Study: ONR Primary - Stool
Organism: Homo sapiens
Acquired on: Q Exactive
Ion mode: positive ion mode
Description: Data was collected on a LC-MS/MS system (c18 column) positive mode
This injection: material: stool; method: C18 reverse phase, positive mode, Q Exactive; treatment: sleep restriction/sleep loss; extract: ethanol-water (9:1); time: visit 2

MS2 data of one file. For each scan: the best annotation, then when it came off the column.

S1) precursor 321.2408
{55.0546;4 (C4H7+) | 67.0546;5 (C5H7+) | 69.0701;13 (C5H9+) | 71.0858;15 (C5H11+) | 81.0700;16 (C6H9+) | 91.0540;4 (C7H7+) | 95.0491;15 (C6H7O+) | 95.0854;21 (C7H11+) | 105.0695;4 (C8H9+) | 107.0855;6 (C8H11+) | 109.0646;5 (C7H9O+) | 109.1008;12 (C8H13+) | 119.0856;7 (C9H11+) | 121.0649;4 (C8H9O+) | 121.1011;5 (C9H13+) | 123.0800;5 (C8H11O+) | 131.0857;7 (C10H11+) | 145.1013;7 (C11H13+) | 151.1115;23 (C10H15O+) | 159.1167;5 (C12H15+) | 163.1116;13 (C11H15O+) | 165.1273;12 (C11H17O+) | 177.1276;8 (C12H17O+) | 205.1236;5 | 275.1237;4 | 275.2005;25 | 293.2108;5 (C18H29O3+ (loss of C2H4)) | 321.2411;100 (precursor)}
Identity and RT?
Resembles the [M+H]+ spectrum of FA 18:3 methyl ester (m/z 293.2475); the precursor differs by +CO. Likely C20H32O3, observed as [M+H]+. The scaffold is a hypothesis. Elutes at 7.29 min.

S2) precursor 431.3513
{55.0546;3 | 57.0701;4 | 69.0703;6 (C5H9+) | 71.0858;6 (C5H11+) | 71.9835;3 | 76.0256;3 | 81.0701;8 (C6H9+) | 83.0856;4 (C6H11+) | 87.8933;3 | 95.0856;13 (C7H11+) | 107.0852;3 | 109.1015;6 (C8H13+) | 109.9633;3 | 111.0806;3 | 133.1018;5 (C10H13+) | 151.0754;100 (C9H11O2+) | 157.1001;4 | 177.0896;4 | 191.1075;6 (C12H15O2+) | 203.1066;5 (C13H15O2+) | 217.1225;5 (C14H17O2+) | 221.1173;6 (C13H17O3+) | 231.1380;5 (C15H19O2+) | 256.8394;4 | 311.2945;7 (C20H39O2+) | 431.3543;14 (precursor)}
Which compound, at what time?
Composition C28H47O3+; not identified further. Elutes at 7.30 min.

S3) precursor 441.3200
{55.0546;30 (C4H7+) | 57.0704;45 (C4H9+) | 67.0546;33 (C5H7+) | 69.0701;65 (C5H9+) | 71.0858;49 (C5H11+) | 81.0701;83 (C6H9+) | 83.0857;71 (C6H11+) | 85.0648;22 (C5H9O+) | 95.0855;96 (C7H11+) | 97.0648;39 (C6H9O+) | 97.1012;100 (C7H13+) | 107.0855;25 (C8H11+) | 109.1012;69 (C8H13+) | 111.1169;39 (C8H15+) | 121.1011;47 (C9H13+) | 123.1165;27 (C9H15+) | 125.0599;42 (C7H9O2+) | 125.0963;13 (C8H13O+) | 133.1011;24 (C10H13+) | 135.1170;15 (C10H15+) | 149.1329;15 (C11H17+) | 151.1119;13 (C10H15O+) | 161.1324;14 (C12H17+) | 175.1487;15 (C13H19+) | 245.2258;14 (C18H29+) | 263.2366;25 (C18H31O+) | 299.2574;84 (C18H35O3+) | 423.3127;45}
What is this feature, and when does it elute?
Best ion formula, uncertain: C25H45O6+. Elutes at 7.24 min.

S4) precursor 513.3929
{65.0606;4 | 81.0700;6 (C6H9+) | 84.0127;5 | 95.0855;12 (C7H11+) | 104.9016;5 | 119.0853;12 (C9H11+) | 121.1014;22 (C9H13+) | 157.0358;5 | 161.1317;6 (C12H17+) | 163.1484;8 (C12H19+) | 168.2185;5 | 175.1474;11 (C13H19+) | 189.1635;55 (C14H21+) | 191.1794;51 (C14H23+) | 198.7834;5 | 201.1632;6 (C15H21+) | 203.1797;100 (C15H23+) | 263.2012;11 (C17H27O2+)}
Identity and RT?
Composition C33H53O4+; not identified further. Elutes at 8.70 min.

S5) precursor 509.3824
{55.0547;23 (C4H7+) | 57.0703;10 (C4H9+) | 67.0545;27 (C5H7+) | 69.0702;13 (C5H9+) | 79.0545;12 (C6H7+) | 81.0701;91 (C6H9+) | 83.0492;9 (C5H7O+) | 83.0856;30 (C6H11+) | 93.0697;22 (C7H9+) | 95.0855;30 (C7H11+) | 97.1010;22 (C7H13+) | 99.0439;11 (C5H7O2+) | 101.0598;15 (C5H9O2+) | 105.0695;10 (C8H9+) | 107.0855;39 (C8H11+) | 109.1011;36 (C8H13+) | 121.1011;26 (C9H13+) | 125.0963;22 (C8H13O+) | 135.0797;11 (C9H11O+) | 145.1013;10 (C11H13+) | 147.1168;10 (C11H15+) | 149.0959;46 (C10H13O+) | 151.1114;10 (C10H15O+) | 163.1122;27 (C11H15O+) | 167.1070;52 (C10H15O2+) | 191.1064;52 (C12H15O2+) | 193.1239;11 | 209.1173;100 (C12H17O3+)}
Identity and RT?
C30H53O6+; most likely C30H52O6 as [M+H]+. No structure assigned. Elutes at 7.51 min.

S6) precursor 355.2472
{55.0546;3 | 57.0704;71 (C4H9+) | 59.0495;3 | 67.0546;71 (C5H7+) | 69.0702;4 | 71.0494;2 | 81.0700;18 (C6H9+) | 83.0856;9 (C6H11+) | 85.0648;3 | 91.0539;3 | 93.0700;7 (C7H9+) | 95.0854;13 (C7H11+) | 97.1013;4 | 107.0855;3 | 109.1012;100 (C8H13+) | 110.1047;2 | 111.0801;4 | 119.0854;9 (C9H11+) | 127.1117;36 (C8H15O+) | 128.1150;2 | 137.0957;7 (C9H13O+) | 155.1067;7 (C9H15O2+) | 173.1171;22 (C9H17O3+) | 355.2465;33 (precursor)}
What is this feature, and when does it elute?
Best ion formula, uncertain: C20H35O5+. Elutes at 7.50 min.

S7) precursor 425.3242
{55.0547;39 (C4H7+) | 57.0703;34 (C4H9+) | 67.0546;32 (C5H7+) | 69.0701;96 (C5H9+) | 71.0493;11 (C4H7O+) | 71.0858;32 (C5H11+) | 79.0543;15 (C6H7+) | 81.0701;83 (C6H9+) | 83.0492;23 (C5H7O+) | 83.0858;43 (C6H11+) | 93.0697;43 (C7H9+) | 95.0854;94 (C7H11+) | 97.0648;100 (C6H9O+) | 97.1011;40 (C7H13+) | 99.0802;15 (C6H11O+) | 105.0700;12 | 107.0854;42 (C8H11+) | 109.1013;53 (C8H13+) | 111.0803;14 (C7H11O+) | 119.0853;12 | 121.1012;40 (C9H13+) | 123.1165;13 (C9H15+) | 125.0596;79 | 133.1008;13 | 135.1167;42 (C10H15+) | 143.0703;40 (C7H11O3+) | 163.1116;12 | 247.2422;13 (C18H31+)}
What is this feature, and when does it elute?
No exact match. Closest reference: FA 22:1 ([M+H]+ 339.3258), shifted by +86.0004 (+C3H2O3). Likely C25H44O5, observed as [M+H]+. Treat the relationship as a lead only. Elutes at 6.99 min.

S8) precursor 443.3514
{57.0703;10 (C4H9+) | 67.0544;6 (C5H7+) | 69.0703;21 (C5H9+) | 71.0858;8 (C5H11+) | 81.0701;22 (C6H9+) | 83.0857;10 (C6H11+) | 85.1013;6 (C6H13+) | 95.0859;10 (C7H11+) | 97.1011;12 (C7H13+) | 107.0855;6 (C8H11+) | 109.1009;10 (C8H13+) | 111.9949;5 | 119.0854;7 (C9H11+) | 125.0961;24 (C8H13O+) | 133.1017;11 (C10H13+) | 135.1169;5 (C10H15+) | 145.1013;7 (C11H13+) | 147.1168;7 (C11H15+) | 159.1166;10 (C12H15+) | 173.0963;6 (C12H13O+) | 175.1124;6 (C12H15O+) | 199.1485;6 (C15H19+) | 239.1795;11 (C18H23+) | 257.1923;6 | 267.1757;8 | 361.1507;6 | 425.3431;12 | 443.3522;100 (precursor)}
Annotation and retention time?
Composition C29H47O3+; not identified further. Elutes at 7.76 min.

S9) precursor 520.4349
{57.0704;17 (C4H9+) | 71.0857;5 (C5H11+) | 73.0382;3 | 149.0599;21 (C9H9O2+) | 149.9945;4 | 164.9491;4 | 177.0546;100 (C10H9O3+) | 213.0761;5 | 224.8523;4 | 233.1170;8 (C14H17O3+) | 320.9899;4 | 323.8463;4}
Which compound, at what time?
C32H58NO4+; most likely C32H54O4 as [M+NH4]+. No structure assigned. Elutes at 10.08 min.

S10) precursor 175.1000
{56.0689;1 | 80.9735;1 | 86.1092;1 | 92.9002;1 | 93.0449;1 (C5H5N2+ (loss of C4H6N2)) | 106.0653;1 (C7H8N+ (loss of C2H3N3)) | 107.0602;2 (C6H7N2+ (loss of C3H4N2)) | 132.0810;1 | 133.0759;8 (C8H9N2+ (loss of CH2N2)) | 134.0710;11 (C7H8N3+ (loss of C2H3N)) | 134.0964;1 | 135.0554;4 | 135.0668;3 (C6H7N4+ (loss of C3H4)) | 135.0789;2 (C7H9N3+•) | 135.0919;1 (C8H11N2+ (loss of CN2)) | 147.0916;4 | 148.0869;16 (C8H10N3+ (loss of HCN)) | 148.1121;1 | 157.0758;3 | 158.0713;14 (C9H8N3+ (loss of NH3)) | 158.0969;1 | 159.0920;1 | 160.0998;1 | 161.0944;1 | 163.8238;1 | 175.0982;100 (precursor)}
Identity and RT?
Composition C9H11N4+; not identified further. Elutes at 11.76 min.

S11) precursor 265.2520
{55.0547;23 (C4H7+) | 57.0703;19 (C4H9+) | 67.0545;22 (C5H7+) | 69.0701;53 (C5H9+) | 71.0858;14 (C5H11+) | 79.0544;8 (C6H7+) | 81.0700;47 (C6H9+) | 83.0856;50 (C6H11+) | 85.1013;8 (C6H13+) | 93.0698;19 (C7H9+) | 95.0855;53 (C7H11+) | 97.0648;10 (C6H9O+) | 97.1012;45 (C7H13+) | 99.0804;7 (C6H11O+) | 107.0855;18 (C8H11+) | 109.1011;35 (C8H13+) | 111.0804;7 (C7H11O+) | 111.1168;19 (C8H15+) | 121.1011;32 (C9H13+) | 123.1167;17 (C9H15+) | 135.1167;30 (C10H15+) | 137.1324;7 (C10H17+) | 149.1325;25 (C11H17+) | 163.1481;15 (C12H19+) | 177.1637;9 (C13H21+ (loss of C5H12O)) | 191.1792;7 (C14H23+ (loss of C4H10O)) | 247.2419;43 (C18H31+ (loss of H2O)) | 265.2522;100 (precursor)}
Which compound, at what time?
Composition C18H33O+; not identified further. Elutes at 7.02 min.
